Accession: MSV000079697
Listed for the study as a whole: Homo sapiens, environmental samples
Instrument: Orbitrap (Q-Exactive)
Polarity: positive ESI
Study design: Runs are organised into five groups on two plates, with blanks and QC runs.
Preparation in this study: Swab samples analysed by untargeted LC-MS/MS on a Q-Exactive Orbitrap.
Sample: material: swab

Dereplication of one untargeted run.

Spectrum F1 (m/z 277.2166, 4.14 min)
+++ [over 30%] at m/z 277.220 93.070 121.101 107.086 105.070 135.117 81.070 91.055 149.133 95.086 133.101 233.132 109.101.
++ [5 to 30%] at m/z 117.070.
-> Unknown.

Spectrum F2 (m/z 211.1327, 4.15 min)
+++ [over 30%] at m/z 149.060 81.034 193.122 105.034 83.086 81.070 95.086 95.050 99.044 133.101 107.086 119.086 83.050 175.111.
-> C12H19O3+; most likely C12H18O3 as [M+H]+. No structure assigned. Confidence 0.93.
Peaks: 81.034 = C5H5O+ | 81.070 = C6H9+ | 83.050 = C5H7O+ | 83.086 = C6H11+ | 95.050 = C6H7O+ | 95.086 = C7H11+ | 99.044 = C5H7O2+ | 105.034 = C7H5O+ | 107.086 = C8H11+ | 119.086 = C9H11+ | 133.101 = C10H13+ | 149.060 = C9H9O2+ | 175.111 = C12H15O+ | 193.122 = C12H17O2+
Chance of each structure for C12H18O3 [M+H]+: 2-furan-octanoic acid, O=C(O)CCCCCCCc1ccco1, p=8% | other, p=92%

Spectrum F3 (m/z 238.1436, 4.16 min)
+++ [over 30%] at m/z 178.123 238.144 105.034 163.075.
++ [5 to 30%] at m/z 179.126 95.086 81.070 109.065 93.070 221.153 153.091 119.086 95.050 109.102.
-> Composition C13H20NO3+; not identified further. Confidence 1.00.
Peaks: 81.070 = C6H9+ | 93.070 = C7H9+ | 95.050 = C6H7O+ | 95.086 = C7H11+ | 105.034 = C7H5O+ | 109.065 = C7H9O+ | 109.102 = C8H13+ | 119.086 = C9H11+ | 153.091 = C9H13O2+ | 163.075 = C10H11O2+ | 178.123 = C11H16NO+ | 238.144 = C13H20NO3+ precursor

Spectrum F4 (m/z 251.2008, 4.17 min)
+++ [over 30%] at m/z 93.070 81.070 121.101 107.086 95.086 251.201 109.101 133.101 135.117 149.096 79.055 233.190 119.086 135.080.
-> Composition C16H27O2+; not identified further. Confidence 1.00.
Peaks: 79.055 = C6H7+ | 81.070 = C6H9+ | 93.070 = C7H9+ | 95.086 = C7H11+ | 107.086 = C8H11+ | 109.101 = C8H13+ | 119.086 = C9H11+ | 121.101 = C9H13+ | 133.101 = C10H13+ | 135.117 = C10H15+ | 149.096 = C10H13O+ | 233.190 = C16H25O+ | 251.201 = C16H27O2+ precursor

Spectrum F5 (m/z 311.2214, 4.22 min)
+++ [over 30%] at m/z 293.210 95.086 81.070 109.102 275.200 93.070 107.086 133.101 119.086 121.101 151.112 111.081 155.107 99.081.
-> Composition C18H31O4+; not identified further. Confidence 1.00.
Peaks: 81.070 = C6H9+ | 93.070 = C7H9+ | 95.086 = C7H11+ | 99.081 = C6H11O+ | 107.086 = C8H11+ | 109.102 = C8H13+ | 111.081 = C7H11O+ | 119.086 = C9H11+ | 121.101 = C9H13+ | 133.101 = C10H13+ | 151.112 = C10H15O+ | 155.107 = C9H15O2+ | 275.200 = C18H27O2+ | 293.210 = C18H29O3+

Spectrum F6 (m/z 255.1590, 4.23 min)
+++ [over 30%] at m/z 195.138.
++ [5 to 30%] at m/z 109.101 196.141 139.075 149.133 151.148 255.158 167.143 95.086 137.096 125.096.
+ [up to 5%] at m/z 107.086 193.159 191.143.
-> Composition C14H23O4+; not identified further. Confidence 0.99.
Peaks: 95.086 = C7H11+ | 107.086 = C8H11+ | 109.101 = C8H13+ | 125.096 = C8H13O+ | 137.096 = C9H13O+ | 139.075 = C8H11O2+ | 149.133 = C11H17+ | 151.148 = C11H19+ | 167.143 = C11H19O+ | 191.143 = C13H19O+ | 193.159 = C13H21O+ | 195.138 = C12H19O2+ | 255.158 = C14H23O4+ precursor

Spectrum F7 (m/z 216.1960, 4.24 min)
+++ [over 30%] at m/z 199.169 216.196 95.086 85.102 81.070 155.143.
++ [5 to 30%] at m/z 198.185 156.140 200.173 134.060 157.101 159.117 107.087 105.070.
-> C12H26NO2+; most likely C12H25NO2 as [M+H]+. No structure assigned. Class: Organonitrogen compounds. Confidence 0.96.
Peaks: 81.070 = C6H9+ | 85.102 = C6H13+ | 95.086 = C7H11+ | 105.070 = C8H9+ | 155.143 = C10H19O+ | 198.185 = C12H24NO+ | 199.169 = C12H23O2+ | 216.196 = C12H26NO2+ precursor
Chance of each structure for C12H25NO2 [M+H]+: NAE 10:0, CCCCCCCCCC(=O)NCCO, p=46% | 2-aminoethyl decanoate, CCCCCCCCCC(=O)OCCN, p=6% | other, p=48%

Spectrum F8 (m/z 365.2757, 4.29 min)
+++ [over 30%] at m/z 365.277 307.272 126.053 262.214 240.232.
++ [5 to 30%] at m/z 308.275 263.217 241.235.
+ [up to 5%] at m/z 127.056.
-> Lauramidopropyl betaine, CCCCCCCCCCCC(=O)NCCC[N+](C)(C)CC(=O)[O-] or a close isomer (C19H38N2O3, [M+Na]+). Confidence 0.93.
Peaks: 126.053 = C4H9NNaO2+ | 240.232 = C15H30NO+ | 262.214 = C15H29NNaO+ | 307.272 = C17H36N2NaO+ | 365.277 = C19H38N2NaO3+ precursor
Chance of each structure for C19H38N2O3 [M+Na]+: Lauramidopropyl betaine, CCCCCCCCCCCC(=O)NCCC[N+](C)(C)CC(=O)[O-], p=93% | other, p=7%

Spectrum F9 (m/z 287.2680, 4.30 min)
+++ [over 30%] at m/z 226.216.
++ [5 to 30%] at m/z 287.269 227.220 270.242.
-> C16H35N2O2+; most likely C16H34N2O2 as [M+H]+. No structure assigned. Confidence 0.99.
Peaks: 226.216 = C14H28NO+ | 270.242 = C16H32NO2+ | 287.269 = C16H35N2O2+ precursor
Chance of each structure for C16H34N2O2 [M+H]+: N-[2-(2-hydroxyethylamino)ethyl]dodecanamide, CCCCCCCCCCCC(=O)NCCNCCO, p=47% | N-(2-aminoethyl)-N-(2-hydroxyethyl)dodecanamide, CCCCCCCCCCCC(=O)N(CCN)CCO, p=5% | other, p=48%

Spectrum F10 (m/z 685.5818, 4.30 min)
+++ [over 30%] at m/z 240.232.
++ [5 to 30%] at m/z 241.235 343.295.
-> Composition C38H77N4O6+; not identified further. Confidence 0.97.
Peaks: 240.232 = C15H30NO+ | 343.295 = C19H39N2O3+
Chance of each structure for C19H38N2O3 [2M+H]+: Lauramidopropyl betaine, CCCCCCCCCCCC(=O)NCCC[N+](C)(C)CC(=O)[O-], p=30% | other, p=70%

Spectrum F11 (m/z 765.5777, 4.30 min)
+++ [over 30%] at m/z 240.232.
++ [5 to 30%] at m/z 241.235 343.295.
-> Unknown.

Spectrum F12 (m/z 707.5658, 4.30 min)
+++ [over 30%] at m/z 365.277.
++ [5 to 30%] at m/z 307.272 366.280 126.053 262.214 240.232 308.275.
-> Composition C38H76N4NaO6+; not identified further. Confidence 0.98.
Peaks: 126.053 = C4H9NNaO2+ | 240.232 = C15H30NO+

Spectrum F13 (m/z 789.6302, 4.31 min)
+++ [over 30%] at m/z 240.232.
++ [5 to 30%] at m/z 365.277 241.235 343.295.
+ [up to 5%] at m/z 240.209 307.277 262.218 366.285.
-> Unassigned.

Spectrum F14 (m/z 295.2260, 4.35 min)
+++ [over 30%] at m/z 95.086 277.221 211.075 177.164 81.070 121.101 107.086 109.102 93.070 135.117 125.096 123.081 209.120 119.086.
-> C18H31O3+; most likely C18H30O3 as [M+H]+. No structure assigned. Confidence 0.97.
Peaks: 81.070 = C6H9+ | 93.070 = C7H9+ | 95.086 = C7H11+ | 107.086 = C8H11+ | 109.102 = C8H13+ | 119.086 = C9H11+ | 121.101 = C9H13+ | 125.096 = C8H13O+ | 135.117 = C10H15+ | 177.164 = C13H21+

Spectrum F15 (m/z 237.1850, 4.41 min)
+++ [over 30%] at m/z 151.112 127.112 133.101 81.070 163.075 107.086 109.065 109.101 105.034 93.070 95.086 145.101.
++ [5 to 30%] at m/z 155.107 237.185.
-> Composition C15H25O2+; not identified further. Confidence 1.00.
Peaks: 81.070 = C6H9+ | 93.070 = C7H9+ | 95.086 = C7H11+ | 105.034 = C7H5O+ | 107.086 = C8H11+ | 109.065 = C7H9O+ | 109.101 = C8H13+ | 127.112 = C8H15O+ | 133.101 = C10H13+ | 151.112 = C10H15O+ | 155.107 = C9H15O2+ | 237.185 = C15H25O2+ precursor

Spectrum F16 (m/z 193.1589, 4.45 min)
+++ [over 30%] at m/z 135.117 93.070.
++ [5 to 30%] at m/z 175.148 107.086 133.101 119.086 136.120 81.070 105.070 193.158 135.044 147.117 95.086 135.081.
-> C13H21O+; most likely C13H20O as [M+H]+. No structure assigned. Confidence 0.79.
Peaks: 81.070 = C6H9+ | 93.070 = C7H9+ | 95.086 = C7H11+ | 105.070 = C8H9+ | 107.086 = C8H11+ | 119.086 = C9H11+ | 133.101 = C10H13+ | 135.117 = C10H15+ | 147.117 = C11H15+ | 175.148 = C13H19+ | 193.158 = C13H21O+ precursor
Chance of each structure for C13H20O [M+H]+: Ionone, CC(=O)C=CC1C(C)=CCCC1(C)C, p=10% | 1-(3-methyl-6-prop-1-en-2-ylcyclohex-2-en-1-yl)propan-2-one, C=C(C)C1CCC(C)=CC1CC(C)=O, p=5% | pseudoionone, CC(=O)C=CC=C(C)CCC=C(C)C, p=4% | other, p=81%

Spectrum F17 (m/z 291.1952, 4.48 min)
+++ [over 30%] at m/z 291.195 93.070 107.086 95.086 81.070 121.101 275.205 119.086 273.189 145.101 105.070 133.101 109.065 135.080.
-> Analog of 8-[3-oxo-2-[(E)-pent-2-enyl]cyclopenten-1-yl]octanoic acid (CCC=CCC1=C(CCCCCCCC(=O)O)CCC1=O); mass difference -2.0157, -H2. Likely C18H26O3, observed as [M+H]+. Treat the relationship as a lead only.
Peaks: 81.070 = C6H9+ | 93.070 = C7H9+ | 95.086 = C7H11+ | 105.070 = C8H9+ | 107.086 = C8H11+ | 109.065 = C7H9O+ | 119.086 = C9H11+ | 121.101 = C9H13+ | 133.101 = C10H13+ | 145.101 = C11H13+ | 291.195 = C18H27O3+ precursor

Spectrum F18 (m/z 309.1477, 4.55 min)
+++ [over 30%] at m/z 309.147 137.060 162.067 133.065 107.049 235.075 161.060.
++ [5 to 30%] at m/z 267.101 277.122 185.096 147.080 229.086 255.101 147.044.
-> Composition C20H21O3+; not identified further. Confidence 0.98.
Peaks: 107.049 = C7H7O+ | 133.065 = C9H9O+ | 137.060 = C8H9O2+ | 147.044 = C9H7O2+ | 147.080 = C10H11O+ | 161.060 = C10H9O2+ | 162.067 = C10H10O2+• | 185.096 = C13H13O+ | 229.086 = C14H13O3+ | 235.075 = C16H11O2+ | 255.101 = C16H15O3+ | 267.101 = C17H15O3+ | 277.122 = C19H17O2+ | 309.147 = C20H21O3+ precursor

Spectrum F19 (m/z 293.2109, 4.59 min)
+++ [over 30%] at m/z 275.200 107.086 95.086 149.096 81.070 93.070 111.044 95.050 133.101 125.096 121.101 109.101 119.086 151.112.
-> Not annotated.

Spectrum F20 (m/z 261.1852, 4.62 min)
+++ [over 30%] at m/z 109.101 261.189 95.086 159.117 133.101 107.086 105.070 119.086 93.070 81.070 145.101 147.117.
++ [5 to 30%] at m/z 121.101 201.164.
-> Unassigned.

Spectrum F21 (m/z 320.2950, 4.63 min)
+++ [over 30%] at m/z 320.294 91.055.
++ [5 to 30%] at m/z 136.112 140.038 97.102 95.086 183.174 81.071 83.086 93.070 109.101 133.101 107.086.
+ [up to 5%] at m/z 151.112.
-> Composition C21H38NO+; not identified further. Confidence 0.92.
Peaks: 83.086 = C6H11+ | 91.055 = C7H7+ | 93.070 = C7H9+ | 95.086 = C7H11+ | 97.102 = C7H13+ | 107.086 = C8H11+ | 109.101 = C8H13+ | 133.101 = C10H13+ | 136.112 = C9H14N+ | 151.112 = C10H15O+ | 183.174 = C12H23O+ | 320.294 = C21H38NO+ precursor
Chance of each structure for C21H38NO [M]+: benzyl-(2-hydroxydodecyl)-dimethylazanium, CCCCCCCCCCC(O)C[N+](C)(C)Cc1ccccc1, p=13% | CCCCCCCCCCCC(O)[N+](C)(C)Cc1ccccc1 (in silico), p=3% | other, p=84%

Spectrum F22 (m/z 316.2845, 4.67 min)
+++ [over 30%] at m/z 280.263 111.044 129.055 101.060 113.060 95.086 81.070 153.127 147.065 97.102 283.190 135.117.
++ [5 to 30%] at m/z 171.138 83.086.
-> Composition C18H38NO3+; not identified further. Confidence 1.00.
Peaks: 81.070 = C6H9+ | 83.086 = C6H11+ | 95.086 = C7H11+ | 97.102 = C7H13+ | 101.060 = C5H9O2+ | 111.044 = C6H7O2+ | 113.060 = C6H9O2+ | 129.055 = C6H9O3+ | 135.117 = C10H15+ | 153.127 = C10H17O+ | 171.138 = C10H19O2+ | 280.263 = C18H34NO+

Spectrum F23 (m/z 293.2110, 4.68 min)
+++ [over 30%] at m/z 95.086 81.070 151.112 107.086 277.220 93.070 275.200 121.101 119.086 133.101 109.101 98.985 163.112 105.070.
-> Unassigned.

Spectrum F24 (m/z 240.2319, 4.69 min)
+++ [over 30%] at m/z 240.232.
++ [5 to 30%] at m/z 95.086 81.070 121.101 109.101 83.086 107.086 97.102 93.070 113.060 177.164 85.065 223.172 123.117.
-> Composition C15H30NO+; not identified further. Confidence 0.99.
Peaks: 81.070 = C6H9+ | 83.086 = C6H11+ | 85.065 = C5H9O+ | 93.070 = C7H9+ | 95.086 = C7H11+ | 97.102 = C7H13+ | 107.086 = C8H11+ | 109.101 = C8H13+ | 121.101 = C9H13+ | 123.117 = C9H15+ | 177.164 = C13H21+ | 240.232 = C15H30NO+ precursor

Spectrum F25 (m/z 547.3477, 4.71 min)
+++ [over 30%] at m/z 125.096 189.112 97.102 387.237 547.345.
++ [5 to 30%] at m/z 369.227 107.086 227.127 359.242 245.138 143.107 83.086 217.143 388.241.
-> C28H51O10+; most likely C28H50O10 as [M+H]+. No structure assigned. Confidence 0.85.
Peaks: 83.086 = C6H11+ | 97.102 = C7H13+ | 107.086 = C8H11+ | 125.096 = C8H13O+ | 143.107 = C8H15O2+ | 189.112 = C9H17O4+ | 217.143 = C11H21O4+ | 227.127 = C12H19O4+ | 245.138 = C12H21O5+ | 359.242 = C19H35O6+ | 369.227 = C20H33O6+ | 387.237 = C20H35O7+ | 547.345 = C28H51O10+ precursor

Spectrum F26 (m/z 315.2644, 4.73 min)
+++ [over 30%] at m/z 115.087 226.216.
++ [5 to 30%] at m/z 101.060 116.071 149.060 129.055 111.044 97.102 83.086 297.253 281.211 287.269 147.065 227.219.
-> C17H35N2O3+; most likely C17H34N2O3 as [M+H]+. No structure assigned. Confidence 0.95.
Peaks: 83.086 = C6H11+ | 97.102 = C7H13+ | 101.060 = C5H9O2+ | 111.044 = C6H7O2+ | 115.087 = C5H11N2O+ | 116.071 = C5H10NO2+ | 129.055 = C6H9O3+ | 149.060 = C9H9O2+ | 226.216 = C14H28NO+ | 287.269 = C16H35N2O2+ | 297.253 = C17H33N2O2+

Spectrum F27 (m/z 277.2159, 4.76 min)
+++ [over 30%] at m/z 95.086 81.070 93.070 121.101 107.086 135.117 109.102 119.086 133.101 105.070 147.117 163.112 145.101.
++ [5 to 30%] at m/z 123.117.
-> Unknown.

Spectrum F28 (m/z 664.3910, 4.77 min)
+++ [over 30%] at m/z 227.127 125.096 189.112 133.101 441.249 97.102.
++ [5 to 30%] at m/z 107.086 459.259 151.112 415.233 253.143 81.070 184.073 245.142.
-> C32H58NO13+; most likely C32H54O13 as [M+NH4]+. No structure assigned. Confidence 0.97.
Peaks: 81.070 = C6H9+ | 97.102 = C7H13+ | 107.086 = C8H11+ | 125.096 = C8H13O+ | 133.101 = C10H13+ | 151.112 = C10H15O+ | 184.073 = C9H12O4+• | 189.112 = C9H17O4+ | 227.127 = C12H19O4+ | 245.142 = C15H19NO2+• | 253.143 = C14H21O4+ | 415.233 = C21H35O8+ | 441.249 = C23H37O8+ | 459.259 = C23H39O9+

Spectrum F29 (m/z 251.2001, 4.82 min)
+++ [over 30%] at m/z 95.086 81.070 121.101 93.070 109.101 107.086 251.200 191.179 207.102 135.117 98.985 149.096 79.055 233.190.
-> Composition C16H27O2+; not identified further. Confidence 1.00.
Peaks: 79.055 = C6H7+ | 81.070 = C6H9+ | 93.070 = C7H9+ | 95.086 = C7H11+ | 107.086 = C8H11+ | 109.101 = C8H13+ | 121.101 = C9H13+ | 135.117 = C10H15+ | 149.096 = C10H13O+ | 191.179 = C14H23+ | 233.190 = C16H25O+ | 251.200 = C16H27O2+ precursor

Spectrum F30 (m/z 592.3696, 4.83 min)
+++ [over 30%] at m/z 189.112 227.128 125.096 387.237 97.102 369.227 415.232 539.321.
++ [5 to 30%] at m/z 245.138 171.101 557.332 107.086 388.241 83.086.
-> C29H54NO11+; most likely C29H50O11 as [M+NH4]+. No structure assigned. Confidence 1.00.
Peaks: 83.086 = C6H11+ | 97.102 = C7H13+ | 107.086 = C8H11+ | 125.096 = C8H13O+ | 171.101 = C9H15O3+ | 189.112 = C9H17O4+ | 227.128 = C12H19O4+ | 245.138 = C12H21O5+ | 369.227 = C20H33O6+ | 387.237 = C20H35O7+ | 415.232 = C21H35O8+ | 539.321 = C29H47O9+ | 557.332 = C29H49O10+

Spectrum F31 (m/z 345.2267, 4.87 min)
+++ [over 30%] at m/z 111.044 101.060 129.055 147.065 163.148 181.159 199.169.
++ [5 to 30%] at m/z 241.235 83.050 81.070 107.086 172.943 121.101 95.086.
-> C18H33O6+; most likely C18H32O6 as [M+H]+. No structure assigned. Confidence 0.98.
Peaks: 81.070 = C6H9+ | 83.050 = C5H7O+ | 95.086 = C7H11+ | 101.060 = C5H9O2+ | 107.086 = C8H11+ | 111.044 = C6H7O2+ | 121.101 = C9H13+ | 129.055 = C6H9O3+ | 147.065 = C6H11O4+ | 163.148 = C12H19+ | 181.159 = C12H21O+ | 199.169 = C12H23O2+
Chance of each structure for C18H32O6 [M+H]+: O=C(O)CCCCCCCCCCCOC(=O)CCCCC(=O)O (in silico), p=12% | other, p=88%

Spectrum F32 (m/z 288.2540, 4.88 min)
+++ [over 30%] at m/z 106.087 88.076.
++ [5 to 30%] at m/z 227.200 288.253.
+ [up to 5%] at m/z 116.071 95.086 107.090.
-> Lauryl diethanolamide, C16H33NO3, [M+H]+, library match (level 2). SMILES C(CCCC)CCCCCCC(=O)N(CCO)CCO The spectrum does not place double bonds or branches.
Peaks: 88.076 = C4H10NO+ | 95.086 = C7H11+ | 106.087 = C4H12NO2+ | 227.200 = C14H27O2+ | 288.253 = C16H34NO3+ precursor

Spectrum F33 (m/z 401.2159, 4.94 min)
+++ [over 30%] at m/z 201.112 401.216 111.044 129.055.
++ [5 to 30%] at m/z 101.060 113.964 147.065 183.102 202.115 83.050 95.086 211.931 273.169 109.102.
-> Composition C20H33O8+; not identified further. Confidence 0.99.
Peaks: 83.050 = C5H7O+ | 95.086 = C7H11+ | 101.060 = C5H9O2+ | 109.102 = C8H13+ | 111.044 = C6H7O2+ | 129.055 = C6H9O3+ | 147.065 = C6H11O4+ | 183.102 = C10H15O3+ | 201.112 = C10H17O4+ | 273.169 = C14H25O5+ | 401.216 = C20H33O8+ precursor
